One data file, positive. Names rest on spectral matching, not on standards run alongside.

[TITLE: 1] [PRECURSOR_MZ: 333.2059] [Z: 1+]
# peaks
107.086(10) (C8H11+)
109.102(100) (C8H13+)
110.104(11)
127.111(10) (C8H15O+)
133.100(11)
135.080(49) (C9H11O+)
155.106(8) (C9H15O2+)
163.074(36)
177.091(9) (C11H13O2+)
179.105(19)
287.199(10) (C19H27O2+)
315.194(47) (C20H27O3+)
316.199(16)
333.205(41) (precursor)
-> Ion formula C20H29O4+; adduct and structure open. tR 3.2 min.

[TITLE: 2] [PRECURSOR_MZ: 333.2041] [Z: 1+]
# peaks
105.070(11) (C8H9+)
119.086(15) (C9H11+)
143.084(12)
145.101(13) (C11H13+)
149.096(100) (C10H13O+)
157.102(18) (C12H13+)
171.114(14)
189.128(25) (C13H17O+)
197.132(19) (C15H17+)
211.148(11) (C16H19+)
212.154(11)
215.143(17) (C15H19O+)
255.173(46) (C18H23O+)
256.179(19)
-> Ion formula C20H29O4+; adduct and structure open. tR 3.7 min.

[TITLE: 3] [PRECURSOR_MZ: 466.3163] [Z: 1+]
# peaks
145.101(7)
158.081(7) (C7H12NO3+)
199.148(11) (C15H19+)
209.133(14) (C16H17+)
213.164(7) (C16H21+)
227.144(10) (C16H19O+)
319.241(10) (C24H31+)
337.251(22) (C24H33O+)
338.255(7)
412.284(100) (C26H38NO3+)
413.288(23)
430.295(37) (C26H40NO4+)
431.297(9)
448.305(9) (C26H42NO5+)
-> glycocholic acid, C26H43NO6, [M+H]+, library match (level 2). SMILES CC(CCC(O)=NCC(=O)O)C1CCC2C3C(O)CC4CC(O)CCC4(C)C3CC(O)C12C. tR 3.0 min.

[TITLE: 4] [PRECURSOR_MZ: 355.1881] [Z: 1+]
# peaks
131.083(6)
254.120(3)
295.169(17) (C20H23O2+)
353.225(6)
355.188(100) (precursor)
-> Ion formula C20H28NaO4+; adduct and structure open. tR 3.7 min.
Ranked candidates for C20H28O4 [M+Na]+: CC(=O)OC1CCC2=C3CCC4(C)C(=O)CCC4C3C(O)C2(C)C1 (0.14) | CC(=O)OC1CCC2C3CCC4=C(O)C(=O)CCC4C3CCC12C (0.03) | CC(=O)OC1CCC2C3CCC4=CC(=O)CCC4(O)C3CCC12C (0.03) | other (0.80)

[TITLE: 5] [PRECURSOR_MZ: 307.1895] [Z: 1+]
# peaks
109.065(13) (C7H9O+)
109.101(100) (C8H13+)
110.105(9)
127.111(9) (C8H15O+)
131.090(4)
133.101(4)
137.060(16) (C8H9O2+)
145.101(4)
151.074(9)
153.091(4)
233.113(12)
289.179(14) (C18H25O3+)
290.184(4)
307.191(20) (precursor)
-> Ion formula C18H27O4+; adduct and structure open. tR 3.0 min.

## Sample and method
Source: Cyanobacteria
Instrument: maXis
Data set: Cyanobacteria Plate 32 33 34
MassIVE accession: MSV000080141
